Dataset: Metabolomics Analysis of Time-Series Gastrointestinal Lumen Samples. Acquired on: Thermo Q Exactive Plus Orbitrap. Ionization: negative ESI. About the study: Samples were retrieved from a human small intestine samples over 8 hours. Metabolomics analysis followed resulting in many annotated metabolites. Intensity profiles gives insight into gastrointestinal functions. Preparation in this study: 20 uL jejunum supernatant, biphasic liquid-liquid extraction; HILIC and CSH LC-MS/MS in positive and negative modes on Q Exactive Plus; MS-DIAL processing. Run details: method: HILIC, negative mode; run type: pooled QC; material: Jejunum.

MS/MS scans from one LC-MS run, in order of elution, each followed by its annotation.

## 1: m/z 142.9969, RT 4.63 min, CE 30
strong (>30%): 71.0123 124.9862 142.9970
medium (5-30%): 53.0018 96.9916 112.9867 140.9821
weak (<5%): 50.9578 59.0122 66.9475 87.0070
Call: Composition C5H3O5-; not identified further.
Assigned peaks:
53.0018: C3HO- (loss of C2H2O4)
59.0122: C2H3O2- (loss of C3O3)
71.0123: C3H3O2- (loss of C2O3)
87.0070: C3H3O3- (loss of C2O2)
96.9916: C4HO3- (loss of CH2O2)
112.9867: C4HO4- (loss of CH2O)
142.9970: C5H3O5- (precursor)

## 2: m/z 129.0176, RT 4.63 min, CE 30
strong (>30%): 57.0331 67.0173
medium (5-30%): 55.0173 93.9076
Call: Composition C5H5O4-; not identified further.
Assigned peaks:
55.0173: C3H3O- (loss of C2H2O3)
57.0331: C3H5O- (loss of C2O3)
67.0173: C4H3O- (loss of CH2O3)

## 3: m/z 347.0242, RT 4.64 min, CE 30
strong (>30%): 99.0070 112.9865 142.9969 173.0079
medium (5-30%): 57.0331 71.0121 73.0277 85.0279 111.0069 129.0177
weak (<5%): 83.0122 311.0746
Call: Composition C12H11O12-; not identified further.
Assigned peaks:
57.0331: C3H5O-
71.0121: C3H3O2-
73.0277: C3H5O2-
83.0122: C4H3O2-
85.0279: C4H5O2-
99.0070: C4H3O3-
111.0069: C5H3O3-
112.9865: C4HO4-
129.0177: C5H5O4-
142.9969: C5H3O5-
173.0079: C6H5O6- (loss of C6H6O6)

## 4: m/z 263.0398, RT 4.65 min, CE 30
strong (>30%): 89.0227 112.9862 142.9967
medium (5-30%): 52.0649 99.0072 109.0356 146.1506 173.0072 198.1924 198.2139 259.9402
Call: Composition C9H11O9-; not identified further.
Assigned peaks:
89.0227: C3H5O3- (loss of C6H6O6)
99.0072: C4H3O3- (loss of C5H8O6)
112.9862: C4HO4- (loss of C5H10O5)
142.9967: C5H3O5- (loss of C4H8O4)
173.0072: C6H5O6- (loss of C3H6O3)
Candidates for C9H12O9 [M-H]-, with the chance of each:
CC(O)C(=O)OC(O)(CO)C1OC(=O)C(O)=C1O (0.07)
CC(O)C(=O)OC1(CO)OC(=O)C(CO)OC1=O (0.07)
not listed (0.86)

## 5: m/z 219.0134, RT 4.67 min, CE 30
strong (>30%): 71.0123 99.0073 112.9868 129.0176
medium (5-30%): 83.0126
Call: Composition C7H7O8-; not identified further.
Assigned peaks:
71.0123: C3H3O2- (loss of C4H4O6)
83.0126: C4H3O2- (loss of C3H4O6)
99.0073: C4H3O3- (loss of C3H4O5)
112.9868: C4HO4- (loss of C3H6O4)
129.0176: C5H5O4- (loss of C2H2O4)

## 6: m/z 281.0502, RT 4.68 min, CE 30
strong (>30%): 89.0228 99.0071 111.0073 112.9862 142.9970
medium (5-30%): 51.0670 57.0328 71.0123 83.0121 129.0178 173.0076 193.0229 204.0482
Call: Best ion formula, uncertain: C9H13O10-.
Assigned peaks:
57.0328: C3H5O-
71.0123: C3H3O2-
83.0121: C4H3O2- (loss of C5H10O8)
89.0228: C3H5O3- (loss of C6H8O7)
99.0071: C4H3O3- (loss of C5H10O7)
111.0073: C5H3O3- (loss of C4H10O7)
112.9862: C4HO4- (loss of C5H12O6)
129.0178: C5H5O4- (loss of C4H8O6)
142.9970: C5H3O5- (loss of C4H10O5)
173.0076: C6H5O6- (loss of C3H8O4)
Candidates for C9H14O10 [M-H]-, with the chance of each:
2,3,5-trihydroxy-4-(2-hydroxypropanoyloxy)hexanedioic acid, CC(O)C(=O)OC(C(O)C(=O)O)C(O)C(O)C(=O)O (0.06)
O=C(O)CC(O)(CC(=O)OC(O)C(O)CO)C(=O)O (0.04)
O=C(O)C(C(=O)O)C1(O)OC(CO)C(O)C(O)C1O (in silico) (0.03)
not listed (0.87)

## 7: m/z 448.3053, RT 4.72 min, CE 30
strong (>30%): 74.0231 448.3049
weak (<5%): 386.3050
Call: Composition C26H42NO5-; not identified further. Likely class: Steroids and steroid derivatives.
Assigned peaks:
74.0231: C2H4NO2-
386.3050: C25H40NO2- (loss of CH2O3)
448.3049: C26H42NO5- (precursor)

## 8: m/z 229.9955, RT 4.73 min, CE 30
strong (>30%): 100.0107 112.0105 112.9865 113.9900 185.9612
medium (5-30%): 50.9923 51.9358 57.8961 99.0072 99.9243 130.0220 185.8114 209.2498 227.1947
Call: No confident match or formula.

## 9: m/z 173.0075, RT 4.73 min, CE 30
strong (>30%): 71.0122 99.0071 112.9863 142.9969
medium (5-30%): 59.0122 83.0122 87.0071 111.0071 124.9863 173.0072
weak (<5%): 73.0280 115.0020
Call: Putatively Dehydroascorbic acid (C6H6O6, [M-H]-): C1(C(O)CO)OC(=O)C(=O)C1=O Possibly an in-source product of 6.
Assigned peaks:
59.0122: C2H3O2- acetate or sugar cross-ring ion
71.0122: C3H3O2- (loss of C3H2O4)
73.0280: C3H5O2- (loss of C3O4)
83.0122: C4H3O2- (loss of C2H2O4)
87.0071: C3H3O3- (loss of C3H2O3)
99.0071: C4H3O3- (loss of C2H2O3)
111.0071: C5H3O3- (loss of CH2O3)
112.9863: C4HO4- (piece *C1OC(=O)C(=O)C1=O)
115.0020: C4H3O4- (loss of C2H2O2)
142.9969: C5H3O5- (loss of CH2O)
173.0072: C6H5O6- (precursor)

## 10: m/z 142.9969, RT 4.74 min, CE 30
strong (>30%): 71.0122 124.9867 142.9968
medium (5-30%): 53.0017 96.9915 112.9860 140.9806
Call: Composition C5H3O5-; not identified further.
Assigned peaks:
53.0017: C3HO- (loss of C2H2O4)
71.0122: C3H3O2- (loss of C2O3)
96.9915: C4HO3- (loss of CH2O2)
112.9860: C4HO4- (loss of CH2O)
142.9968: C5H3O5- (precursor)

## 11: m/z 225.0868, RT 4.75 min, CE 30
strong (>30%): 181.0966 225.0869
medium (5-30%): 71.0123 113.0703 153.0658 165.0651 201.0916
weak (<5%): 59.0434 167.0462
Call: Composition C10H13N2O4-; not identified further. Likely class: Carboxylic acids and derivatives.
Assigned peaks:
71.0123: C3H3O2- (loss of C7H10N2O2)
113.0703: C5H9N2O- (loss of C5H4O3)
153.0658: C7H9N2O2- (loss of C3H4O2)
165.0651: C8H9N2O2- (loss of C2H4O2)
181.0966: C9H13N2O2- (loss of CO2)
225.0869: C10H13N2O4- (precursor)

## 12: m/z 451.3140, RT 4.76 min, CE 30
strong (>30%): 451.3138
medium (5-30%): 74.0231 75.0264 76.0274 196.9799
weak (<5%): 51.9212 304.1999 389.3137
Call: Unassigned.

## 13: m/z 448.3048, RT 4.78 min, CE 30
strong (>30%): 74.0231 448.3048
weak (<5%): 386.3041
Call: [M-H]- of C26H43NO5: Glycoursodeoxycholic acid, CC(CCC(=O)NCC(=O)O)C1CCC2C3C(O)CC4CC(O)CCC4(C)C3CCC12C, or an isomer much like it.
Assigned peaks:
74.0231: C2H4NO2-
386.3041: C25H40NO2- (loss of CH2O3)
448.3048: C26H42NO5- (precursor)
Candidates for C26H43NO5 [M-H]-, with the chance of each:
glycodeoxycholic acid, CC(CCC(=O)NCC(=O)O)C1CCC2C3CCC4CC(O)CCC4(C)C3CC(O)C12C (0.30)
Glycoursodeoxycholic acid, CC(CCC(=O)NCC(=O)O)C1CCC2C3C(O)CC4CC(O)CCC4(C)C3CCC12C (0.14)
Glycohyodeoxycholic acid, CC(CCC(=O)NCC(=O)O)C1CCC2C3CC(O)C4CC(O)CCC4(C)C3CCC12C (0.07)
not listed (0.49)

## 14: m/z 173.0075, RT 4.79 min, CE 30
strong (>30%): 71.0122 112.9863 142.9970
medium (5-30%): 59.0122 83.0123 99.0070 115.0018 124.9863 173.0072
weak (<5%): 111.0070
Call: Level 2: Dehydroascorbic acid | C6H6O6 | [M-H]- | OC(CO)C1OC(=O)C(=O)C1=O.
Assigned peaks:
59.0122: C2H3O2- acetate or sugar cross-ring ion
71.0122: C3H3O2- (loss of C3H2O4)
83.0123: C4H3O2- (loss of C2H2O4)
99.0070: C4H3O3- (loss of C2H2O3)
111.0070: C5H3O3- (loss of CH2O3)
112.9863: C4HO4- (piece *C1OC(=O)C(=O)C1=O)
115.0018: C4H3O4- (loss of C2H2O2)
142.9970: C5H3O5- (loss of CH2O)
173.0072: C6H5O6- (precursor)

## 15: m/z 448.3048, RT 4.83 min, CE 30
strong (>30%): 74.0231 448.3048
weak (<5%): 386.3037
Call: Composition C26H42NO5-; not identified further. May be an in-source fragment.
Assigned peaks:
74.0231: C2H4NO2-
386.3037: C25H40NO2- (loss of CH2O3)
448.3048: C26H42NO5- (precursor)

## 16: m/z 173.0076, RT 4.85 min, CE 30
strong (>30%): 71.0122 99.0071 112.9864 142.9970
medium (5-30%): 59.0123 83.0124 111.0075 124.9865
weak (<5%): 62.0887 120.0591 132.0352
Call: Level 2: Dehydroascorbic acid | C6H6O6 | [M-H]- | O=C1OC(C(O)CO)C(=O)C1=O.
Assigned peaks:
59.0123: C2H3O2- acetate or sugar cross-ring ion
71.0122: C3H3O2- (loss of C3H2O4)
83.0124: C4H3O2- (loss of C2H2O4)
99.0071: C4H3O3- (loss of C2H2O3)
111.0075: C5H3O3- (loss of CH2O3)
112.9864: C4HO4- (piece *C1OC(=O)C(=O)C1=O)
142.9970: C5H3O5- (loss of CH2O)

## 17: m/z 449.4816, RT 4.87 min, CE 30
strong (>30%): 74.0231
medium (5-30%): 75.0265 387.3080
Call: Unassigned.

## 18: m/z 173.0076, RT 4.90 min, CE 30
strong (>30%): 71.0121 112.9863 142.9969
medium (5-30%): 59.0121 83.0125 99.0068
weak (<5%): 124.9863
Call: Level 2: Dehydroascorbic acid | C6H6O6 | [M-H]- | O=C1OC(C(O)CO)C(=O)C1=O.
Assigned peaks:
59.0121: C2H3O2- acetate or sugar cross-ring ion
71.0121: C3H3O2- (loss of C3H2O4)
83.0125: C4H3O2- (loss of C2H2O4)
99.0068: C4H3O3- (loss of C2H2O3)
112.9863: C4HO4- (piece *C1OC(=O)C(=O)C1=O)
142.9969: C5H3O5- (loss of CH2O)
